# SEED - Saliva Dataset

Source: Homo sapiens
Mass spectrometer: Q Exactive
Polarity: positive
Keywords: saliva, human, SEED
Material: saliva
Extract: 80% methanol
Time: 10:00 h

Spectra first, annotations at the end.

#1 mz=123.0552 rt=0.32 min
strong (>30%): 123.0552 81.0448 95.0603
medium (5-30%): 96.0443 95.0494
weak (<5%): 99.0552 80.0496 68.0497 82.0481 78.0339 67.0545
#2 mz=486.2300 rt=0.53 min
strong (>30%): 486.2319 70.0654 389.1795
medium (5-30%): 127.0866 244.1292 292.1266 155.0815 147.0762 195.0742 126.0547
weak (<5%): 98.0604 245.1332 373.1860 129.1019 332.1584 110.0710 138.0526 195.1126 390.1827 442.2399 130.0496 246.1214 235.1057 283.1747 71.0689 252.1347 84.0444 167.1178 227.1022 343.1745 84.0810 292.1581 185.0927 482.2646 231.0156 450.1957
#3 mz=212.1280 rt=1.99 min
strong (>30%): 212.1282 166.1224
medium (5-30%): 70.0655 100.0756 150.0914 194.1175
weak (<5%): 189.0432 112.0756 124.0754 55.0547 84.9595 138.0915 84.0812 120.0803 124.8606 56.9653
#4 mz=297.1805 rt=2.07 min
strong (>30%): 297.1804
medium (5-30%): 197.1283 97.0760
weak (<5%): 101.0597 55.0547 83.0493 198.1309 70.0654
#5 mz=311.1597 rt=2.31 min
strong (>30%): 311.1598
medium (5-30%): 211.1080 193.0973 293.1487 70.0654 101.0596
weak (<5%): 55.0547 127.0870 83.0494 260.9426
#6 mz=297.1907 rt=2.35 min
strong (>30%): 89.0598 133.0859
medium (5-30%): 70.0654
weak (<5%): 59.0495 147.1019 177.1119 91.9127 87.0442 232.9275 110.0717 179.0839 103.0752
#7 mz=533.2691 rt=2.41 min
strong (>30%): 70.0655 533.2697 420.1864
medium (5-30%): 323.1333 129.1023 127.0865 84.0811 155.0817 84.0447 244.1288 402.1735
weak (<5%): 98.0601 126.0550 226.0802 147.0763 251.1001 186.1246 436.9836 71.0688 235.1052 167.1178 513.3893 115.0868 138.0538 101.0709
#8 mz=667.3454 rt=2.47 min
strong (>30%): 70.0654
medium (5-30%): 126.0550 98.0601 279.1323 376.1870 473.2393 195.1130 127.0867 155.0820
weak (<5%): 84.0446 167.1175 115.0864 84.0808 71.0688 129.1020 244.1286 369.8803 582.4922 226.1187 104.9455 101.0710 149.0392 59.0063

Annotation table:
1 (123.0552): Composition C6H7N2O+; not identified further.
Peak formulas, by exact mass: 81.0448 C4H5N2+ | 95.0603 C5H7N2+ | 96.0443 C5H6NO+ | 123.0552 C6H7N2O+ precursor
2 (486.2300): Likely formula C22H33N5O6 ([M+Na]+, ion C22H33N5NaO6+). Class: Polypeptides.
Ranked candidates for C22H33N5O6 [M+Na]+: 0.43 NCC(=O)N1CCCC1C(=O)N1CCCC1C(=O)N1CCCC1C(=O)N1CCCC1C(=O)O | 0.57 something else
Peak formulas, by exact mass: 70.0654 C4H8N+ | 98.0604 C5H8NO+ | 110.0710 C5H8N3+ | 126.0547 C6H8NO2+ | 127.0866 C6H11N2O+ | 129.1019 C6H13N2O+ | 130.0496 C5H8NO3+ | 138.0526 C5H9NNaO2+ | 147.0762 C5H11N2O3+ | 155.0815 C7H11N2O2+ | 195.0742 C7H12N2NaO3+ | 195.1126 C10H15N2O2+ | 244.1292 C10H18N3O4+ | 246.1214 C11H17N3NaO2+ | 332.1584 C15H23N3NaO4+ | 389.1795 C17H26N4NaO5+ | 486.2319 C22H33N5NaO6+ precursor
3 (212.1280): Likely formula C11H17NO3 ([M+H]+, ion C11H18NO3+).
Ranked candidates for C11H17NO3 [M+H]+: 0.12 C#CCCCC(=O)NC(C(=O)O)C(C)C (in silico) | 0.06 C#CCCCC(=O)NCCCCC(=O)O (in silico) | 0.82 something else
Peak formulas, by exact mass: 55.0547 C4H7+ | 70.0655 C4H8N+ | 84.0812 C5H10N+ | 100.0756 C5H10NO+ | 112.0756 C6H10NO+ | 120.0803 C8H10N+ | 124.0754 C7H10NO+ | 138.0915 C8H12NO+ | 150.0914 C9H12NO+ | 166.1224 C10H16NO+ | 194.1175 C11H16NO2+ | 212.1282 C11H18NO3+ precursor
4 (297.1805): Tentative composition C15H25N2O4+.
Peak formulas, by exact mass: 55.0547 C4H7+ | 70.0654 C4H8N+ | 83.0493 C5H7O+ | 97.0760 C5H9N2+ | 101.0597 C5H9O2+ | 197.1283 C10H17N2O2+ | 297.1804 C15H25N2O4+ precursor
5 (311.1597): Tentative composition C15H23N2O5+.
Ranked candidates for C15H22N2O5 [M+H]+: 0.31 5-[[3-(4-carboxybutoxy)-2-pyridinyl]amino]pentanoic acid, O=C(O)CCCCNc1ncccc1OCCCCC(=O)O | 0.03 O=C(O)CCCCN(CCCCC(=O)O)c1ncccc1O (in silico) | 0.66 something else
Peak formulas, by exact mass: 55.0547 C4H7+ | 70.0654 C4H8N+ | 83.0494 C5H7O+ | 101.0596 C5H9O2+ | 127.0870 C6H11N2O+ | 193.0973 C10H13N2O2+ | 211.1080 C10H15N2O3+ | 293.1487 C15H21N2O4+ | 311.1598 C15H23N2O5+ precursor
6 (297.1907): Likely formula C13H28O7 ([M+H]+, ion C13H29O7+). Class: Organooxygen compounds.
Ranked candidates for C13H28O7 [M+H]+: 0.19 hexaethylene glycol monomethyl ether, COCCOCCOCCOCCOCCOCCO | 0.11 CC(CO)OCCOCCOCCOCCOCCO (in silico) | 0.10 OCCCOCCOCCOCCOCCOCCO | 0.09 CC(O)COCCOCCOCCOCCOCCO | 0.51 something else
Peak formulas, by exact mass: 59.0495 C3H7O+ | 89.0598 C4H9O2+ | 133.0859 C6H13O3+
7 (533.2691): Likely formula C23H38N6O7 ([M+Na]+, ion C23H38N6NaO7+). Class: Polypeptides. Another ion of the same compound would help confirm this.
Peak formulas, by exact mass: 70.0655 C4H8N+ | 84.0447 C4H6NO+ | 84.0811 C5H10N+ | 98.0601 C5H8NO+ | 126.0550 C6H8NO2+ | 127.0865 C6H11N2O+ | 129.1023 C6H13N2O+ | 155.0817 C7H11N2O2+ | 244.1288 C10H18N3O4+ | 323.1333 C12H20N4NaO5+ | 402.1735 C17H25N5NaO5+ | 533.2697 C23H38N6NaO7+ precursor
8 (667.3454): Likely formula C34H46N6O8 ([M+H]+, ion C34H47N6O8+).
Ranked candidates for C34H46N6O8 [M+H]+: 0.21 O=C(O)C(Cc1ccc(O)cc1)NC(=O)C1CCCN1C(=O)C1CCCN1C(=O)C1CCCN1C(=O)C1CCCN1C(=O)C1CCCN1 (in silico) | 0.79 something else
Peak formulas, by exact mass: 70.0654 C4H8N+ | 84.0446 C4H6NO+ | 98.0601 C5H8NO+ | 126.0550 C6H8NO2+ | 127.0867 C6H11N2O+ | 155.0820 C7H11N2O2+ | 195.1130 C10H15N2O2+ | 376.1870 C19H26N3O5+ | 473.2393 C24H33N4O6+
